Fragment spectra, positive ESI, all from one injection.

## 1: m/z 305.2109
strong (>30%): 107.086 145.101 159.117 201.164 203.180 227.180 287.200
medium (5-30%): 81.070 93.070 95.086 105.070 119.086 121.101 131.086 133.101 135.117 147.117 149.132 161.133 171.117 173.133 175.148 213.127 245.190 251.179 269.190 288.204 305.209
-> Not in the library, but it fragments like 4-hydroxy-6-[2-(2-methyl-1,2,4a,5,6,7,8,8a-octahydronaphthalen-1-yl)ethyl]oxan-2-one (CC1C=CC2CCCCC2C1CCC1CC(O)CC(=O)O1) offset by +12.0000 = +C. Ion C19H29O3+, neutral C19H28O3. Treat the relationship as a lead only. Retention 553 s.
Peaks:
81.070 C6H9+
93.070 C7H9+
95.086 C7H11+
105.070 C8H9+
107.086 C8H11+
119.086 C9H11+
121.101 C9H13+
131.086 C10H11+
133.101 C10H13+
135.117 C10H15+
145.101 C11H13+
147.117 C11H15+
149.132 C11H17+
159.117 C12H15+
161.133 C12H17+
171.117 C13H15+
173.133 C13H17+
175.148 C13H19+
201.164 C15H21+
227.180 C17H23+ (loss of C2H6O3)
245.190 C17H25O+ (loss of C2H4O2)
251.179 C19H23+ (loss of 3 H2O)
269.190 C19H25O+ (loss of 2 H2O)
287.200 C19H27O2+ (loss of H2O)
305.209 C19H29O3+ precursor

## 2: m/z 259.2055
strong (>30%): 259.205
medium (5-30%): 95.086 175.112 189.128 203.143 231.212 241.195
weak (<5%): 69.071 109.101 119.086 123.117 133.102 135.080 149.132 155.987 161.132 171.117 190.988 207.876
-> Composition C18H27O+; not identified further. Estimated probability 0.99. Retention 571 s.
Structure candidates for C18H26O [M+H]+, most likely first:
0.25 CC(C=CC=C(C)C1=C(C)CCCC1(C)C)=CC=O
0.09 CC(=CC=O)C1=CC2=C(CCCC1)CCCC2(C)C
0.04 CC1(C)CCCC2(C)C3CCC(C=O)=CC3=CCC12 (in silico)
0.62 not listed
Peaks:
69.071 C5H9+
95.086 C7H11+
109.101 C8H13+
119.086 C9H11+
123.117 C9H15+
133.102 C10H13+
135.080 C9H11O+
149.132 C11H17+
161.132 C12H17+ (loss of C6H10O)
171.117 C13H15+ (loss of C5H12O)
175.112 C12H15O+ (loss of C6H12)
189.128 C13H17O+ (loss of C5H10)
203.143 C14H19O+ (loss of C4H8)
241.195 C18H25+ (loss of H2O)
259.205 C18H27O+ precursor

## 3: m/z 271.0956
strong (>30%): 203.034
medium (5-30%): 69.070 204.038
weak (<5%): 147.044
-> Ion C16H15O4+, likely [M+H]+ of C16H14O4; structure open. Estimated probability 0.84. Retention 577 s.
Structure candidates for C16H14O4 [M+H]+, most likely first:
0.26 Imperatorin, CC(C)=CCOc1c2occc2cc2ccc(=O)oc12
0.74 not listed
Peaks:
69.070 C5H9+
147.044 C9H7O2+
203.034 C11H7O4+ (loss of C5H8)

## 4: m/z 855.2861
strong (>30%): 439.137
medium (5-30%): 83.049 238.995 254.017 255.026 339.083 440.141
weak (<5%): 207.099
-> Composition C44H48NaO16+; not identified further. Estimated probability 1.00. Retention 535 s.
Peaks:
83.049 C5H7O+
207.099 C10H16NaO3+
254.017 C12H7NaO5+•
255.026 C12H8NaO5+
339.083 C17H16NaO6+

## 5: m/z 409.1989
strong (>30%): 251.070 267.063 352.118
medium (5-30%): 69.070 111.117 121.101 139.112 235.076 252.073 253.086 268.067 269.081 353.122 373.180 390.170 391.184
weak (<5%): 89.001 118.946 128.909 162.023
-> Composition C25H29O5+; not identified further. Estimated probability 0.99. Retention 553 s.
Peaks:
69.070 C5H9+
111.117 C8H15+
121.101 C9H13+
139.112 C9H15O+
235.076 C16H11O2+
251.070 C16H11O3+
253.086 C16H13O3+
269.081 C16H13O4+
373.180 C25H25O3+ (loss of 2 H2O)

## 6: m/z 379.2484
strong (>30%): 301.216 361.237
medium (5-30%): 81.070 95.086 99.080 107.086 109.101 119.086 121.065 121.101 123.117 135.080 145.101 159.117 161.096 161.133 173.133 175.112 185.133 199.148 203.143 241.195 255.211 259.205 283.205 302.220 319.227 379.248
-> Putatively 5-[5-(acetyloxymethyl)-1,2,4a-trimethyl-7-oxo-3,4,8,8a-tetrahydro-2H-naphthalen-1-yl]-3-methylpentanoic acid (C22H34O5, [M+H]+): CC(=O)OCC1=CC(=O)CC2C1(C)CCC(C)C2(C)CCC(C)CC(=O)O. Retention 556 s.
Peaks:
81.070 C6H9+
95.086 C7H11+
99.080 C6H11O+
107.086 C8H11+
109.101 C8H13+
119.086 C9H11+
121.065 C8H9O+
121.101 C9H13+
123.117 C9H15+
135.080 C9H11O+
145.101 C11H13+
159.117 C12H15+
161.096 C11H13O+
161.133 C12H17+
173.133 C13H17+
175.112 C12H15O+
185.133 C14H17+
199.148 C15H19+
203.143 C14H19O+
241.195 C18H25+
255.211 C19H27+
259.205 C18H27O+
283.205 C20H27O+ (loss of C2H8O4)
301.216 C20H29O2+ (loss of C2H6O3)
319.227 C20H31O3+ (loss of C2H4O2)
361.237 C22H33O4+ (loss of H2O)
379.248 C22H35O5+ precursor

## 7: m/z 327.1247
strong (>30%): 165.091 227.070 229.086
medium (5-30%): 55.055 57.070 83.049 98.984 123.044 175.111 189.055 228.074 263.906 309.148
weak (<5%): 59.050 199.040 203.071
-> Composition C19H19O5+; not identified further. Estimated probability 0.98. Retention 550 s.
Peaks:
55.055 C4H7+
57.070 C4H9+
59.050 C3H7O+
83.049 C5H7O+
123.044 C7H7O2+
165.091 C10H13O2+
175.111 C12H15O+
189.055 C11H9O3+
203.071 C12H11O3+
227.070 C14H11O3+
229.086 C14H13O3+ (loss of C5H6O2)

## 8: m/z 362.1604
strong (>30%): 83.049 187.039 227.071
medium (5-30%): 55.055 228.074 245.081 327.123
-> Ion C19H24NO6+, likely [M+NH4]+ of C19H20O6; structure open. Class: Coumarins and derivatives. Estimated probability 0.98. Retention 552 s.
Structure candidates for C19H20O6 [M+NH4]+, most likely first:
0.07 CC=C(C)C(=O)OC1c2c(ccc3ccc(=O)oc23)OC1C(C)(C)O
0.07 CC(C)=CC(=O)OC1C(O)c2c(ccc3ccc(=O)oc23)OC1(C)C
0.04 CC(C)=CC(=O)OC1c2c(ccc3ccc(=O)oc23)OC(C)(C)C1O
0.82 not listed
Peaks:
55.055 C4H7+
83.049 C5H7O+
187.039 C11H7O3+
227.071 C14H11O3+
245.081 C14H13O4+
327.123 C19H19O5+ (loss of H2O + NH3)

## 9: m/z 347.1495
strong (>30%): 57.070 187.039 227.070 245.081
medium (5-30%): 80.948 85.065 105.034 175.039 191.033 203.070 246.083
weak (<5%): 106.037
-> Composition C19H23O6+; not identified further. Estimated probability 1.00. Retention 565 s.
Peaks:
57.070 C4H9+
85.065 C5H9O+
105.034 C7H5O+
175.039 C10H7O3+
187.039 C11H7O3+
203.070 C12H11O3+
227.070 C14H11O3+
245.081 C14H13O4+

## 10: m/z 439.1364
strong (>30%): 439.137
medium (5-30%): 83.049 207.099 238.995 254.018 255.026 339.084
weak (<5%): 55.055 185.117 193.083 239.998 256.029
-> Composition C22H24NaO8+; not identified further. Estimated probability 1.00. Possibly an in-source product of scan 4. Retention 539 s.
Peaks:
55.055 C4H7+
83.049 C5H7O+
185.117 C10H17O3+
193.083 C9H14NaO3+
207.099 C10H16NaO3+
254.018 C12H7NaO5+•
255.026 C12H8NaO5+
339.084 C17H16NaO6+
439.137 C22H24NaO8+ precursor

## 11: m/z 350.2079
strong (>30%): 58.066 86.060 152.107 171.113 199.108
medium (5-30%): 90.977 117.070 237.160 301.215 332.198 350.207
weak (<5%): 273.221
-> Ion C18H28N3O4+, likely [M+H]+ of C18H27N3O4; structure open. Estimated probability 0.98. Retention 573 s.
Peaks:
58.066 C3H8N+
86.060 C4H8NO+
117.070 C9H9+
152.107 C9H14NO+
171.113 C8H15N2O2+
199.108 C9H15N2O3+
237.160 C13H21N2O2+
332.198 C18H26N3O3+ (loss of H2O)
350.207 C18H28N3O4+ precursor

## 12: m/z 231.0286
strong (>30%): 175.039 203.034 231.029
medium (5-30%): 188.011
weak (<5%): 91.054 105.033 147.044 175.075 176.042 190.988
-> Composition C12H7O5+; not identified further. Estimated probability 1.00. Retention 537 s.
Peaks:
147.044 C9H7O2+ (loss of C3O3)
175.039 C10H7O3+ (loss of C2O2)
203.034 C11H7O4+ (loss of CO)
231.029 C12H7O5+ precursor

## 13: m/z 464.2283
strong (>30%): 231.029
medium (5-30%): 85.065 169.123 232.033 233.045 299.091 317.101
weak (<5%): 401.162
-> Ion C24H34NO8+, likely [M+NH4]+ of C24H30O8; structure open. Estimated probability 0.99. Retention 568 s.
Structure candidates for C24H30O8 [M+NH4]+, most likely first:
0.22 CCOC(C)(C)C(COc1c2occc2c(OC)c2ccc(=O)oc12)OC(=O)CC(C)C (in silico)
0.78 not listed
Peaks:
85.065 C5H9O+
169.123 C10H17O2+
231.029 C12H7O5+
233.045 C12H9O5+
317.101 C17H17O6+
401.162 C22H25O7+ (loss of C2H9NO)

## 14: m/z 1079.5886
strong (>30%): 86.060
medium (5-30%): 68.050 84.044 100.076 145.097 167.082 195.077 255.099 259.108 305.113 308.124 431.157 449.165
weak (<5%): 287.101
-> Putatively Pneumocandin A0 (C51H82N8O17, [M+H]+): CCC(C)CC(C)CCCCCCCCC(O)=NC1CC(O)C(O)N=C(O)C2C(O)C(C)CN2C(=O)C(C(O)CC(=N)O)N=C(O)C(C(O)C(O)c2ccc(O)cc2)N=C(O)C2CC(O)CN2C(=O)C(C(C)O)N=C1O The spectrum does not place double bonds or branches. Retention 535 s.
Peaks:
84.044 C4H6NO+
86.060 C4H8NO+
100.076 C5H10NO+
145.097 C6H13N2O2+
167.082 C8H11N2O2+
195.077 C9H11N2O3+
259.108 C14H15N2O3+
305.113 C15H17N2O5+

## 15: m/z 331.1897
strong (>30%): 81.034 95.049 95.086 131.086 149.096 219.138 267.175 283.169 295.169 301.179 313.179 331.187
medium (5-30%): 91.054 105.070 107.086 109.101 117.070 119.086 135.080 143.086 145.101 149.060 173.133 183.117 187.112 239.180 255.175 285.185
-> Composition C20H27O4+; not identified further. Estimated probability 0.99. Retention 574 s.
Structure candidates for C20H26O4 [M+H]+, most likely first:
0.11 Dehydrohautriwaic acid, CC1CCC2(CO)C(C(=O)O)=CC=CC2C1(C)CCc1ccoc1
0.89 not listed
Peaks:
81.034 C5H5O+
91.054 C7H7+
95.049 C6H7O+
95.086 C7H11+
105.070 C8H9+
107.086 C8H11+
109.101 C8H13+
117.070 C9H9+
119.086 C9H11+
131.086 C10H11+
135.080 C9H11O+
143.086 C11H11+
145.101 C11H13+
149.060 C9H9O2+
149.096 C10H13O+
173.133 C13H17+
183.117 C14H15+
187.112 C13H15O+
219.138 C14H19O2+
239.180 C18H23+ (loss of C2H4O4)
255.175 C18H23O+ (loss of C2H4O3)
267.175 C19H23O+ (loss of CH2O2 + H2O)
283.169 C19H23O2+ (loss of CH4O2)
285.185 C19H25O2+ (loss of CH2O2)
295.169 C20H23O2+ (loss of 2 H2O)
301.179 C19H25O3+ (loss of CH2O)
313.179 C20H25O3+ (loss of H2O)
331.187 C20H27O4+ precursor

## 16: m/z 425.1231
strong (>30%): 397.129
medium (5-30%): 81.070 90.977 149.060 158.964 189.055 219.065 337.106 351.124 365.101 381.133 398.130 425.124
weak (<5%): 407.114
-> Composition C23H21O8+; not identified further. Estimated probability 1.00. Retention 538 s.
Peaks:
81.070 C6H9+
149.060 C9H9O2+
189.055 C11H9O3+
219.065 C12H11O4+
337.106 C20H17O5+ (loss of C3H4O3)
351.124 C21H19O5+ (loss of C2H2O3)
365.101 C21H17O6+ (loss of C2H4O2)
381.133 C22H21O6+ (loss of CO2)
397.129 C22H21O7+ (loss of CO)
407.114 C23H19O7+ (loss of H2O)
425.124 C23H21O8+ precursor

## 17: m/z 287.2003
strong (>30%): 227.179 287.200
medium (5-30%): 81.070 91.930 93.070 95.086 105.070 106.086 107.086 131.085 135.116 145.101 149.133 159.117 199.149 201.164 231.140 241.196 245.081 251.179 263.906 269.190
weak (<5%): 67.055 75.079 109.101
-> Composition C19H27O2+; not identified further. Estimated probability 0.99. Retention 555 s.
Peaks:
67.055 C5H7+
81.070 C6H9+
93.070 C7H9+
95.086 C7H11+
105.070 C8H9+
107.086 C8H11+
109.101 C8H13+
131.085 C10H11+
135.116 C10H15+
145.101 C11H13+
149.133 C11H17+
159.117 C12H15+
201.164 C15H21+ (loss of C4H6O2)
227.179 C17H23+ (loss of C2H4O2)
241.196 C18H25+ (loss of CH2O2)
251.179 C19H23+ (loss of 2 H2O)
269.190 C19H25O+ (loss of H2O)
287.200 C19H27O2+ precursor

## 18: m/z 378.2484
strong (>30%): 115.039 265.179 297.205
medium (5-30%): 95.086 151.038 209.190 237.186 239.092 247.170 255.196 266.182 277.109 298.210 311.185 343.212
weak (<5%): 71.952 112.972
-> C18H32O7, [M+NH4]+: CCCCCCCCCCC(C(=O)O)C(O)(CCC(=O)OC)C(=O)O or an isomer (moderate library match). Chain, branch and double-bond positions are not determined. Retention 582 s.
Peaks:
115.039 C5H7O3+
209.190 C14H25O+
237.186 C15H25O2+
247.170 C16H23O2+
255.196 C15H27O3+
265.179 C16H25O3+
297.205 C17H29O4+ (loss of CH7NO3)
311.185 C17H27O5+ (loss of CH9NO2)
343.212 C18H31O6+ (loss of H2O + NH3)

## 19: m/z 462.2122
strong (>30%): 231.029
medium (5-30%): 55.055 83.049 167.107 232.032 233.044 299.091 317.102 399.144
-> Ion C24H32NO8+, likely [M+NH4]+ of C24H28O8; structure open. Estimated probability 0.99. Retention 535 s.
Structure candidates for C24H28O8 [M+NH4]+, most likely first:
0.20 CC=C(C)C(=O)OC(COc1c2occc2c(OC)c2ccc(=O)oc12)C(C)(C)OCC (in silico)
0.80 not listed
Peaks:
55.055 C4H7+
83.049 C5H7O+
167.107 C10H15O2+
231.029 C12H7O5+
233.044 C12H9O5+
299.091 C17H15O5+
317.102 C17H17O6+
399.144 C22H23O7+ (loss of C2H9NO)

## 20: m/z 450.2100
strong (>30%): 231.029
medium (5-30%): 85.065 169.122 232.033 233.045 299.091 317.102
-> Ion C23H32NO8+, likely [M+NH4]+ of C23H28O8; structure open. Estimated probability 0.97. Retention 572 s.
Structure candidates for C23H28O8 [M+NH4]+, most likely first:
0.19 COc1c2ccoc2c(OCC(OC(=O)CC(C)C)C(C)(C)OC)c2oc(=O)ccc12 (in silico)
0.81 not listed
Peaks:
85.065 C5H9O+
169.122 C10H17O2+
231.029 C12H7O5+
233.045 C12H9O5+
317.102 C17H17O6+

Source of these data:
MS platform: Q-Exactive plus
Study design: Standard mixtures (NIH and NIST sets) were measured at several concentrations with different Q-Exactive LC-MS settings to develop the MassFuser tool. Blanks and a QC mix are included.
Dose: concentration level 2
Method: MS1 resolution 17K, TOP4
Run type: standard
Material: NIH standard mixture
Data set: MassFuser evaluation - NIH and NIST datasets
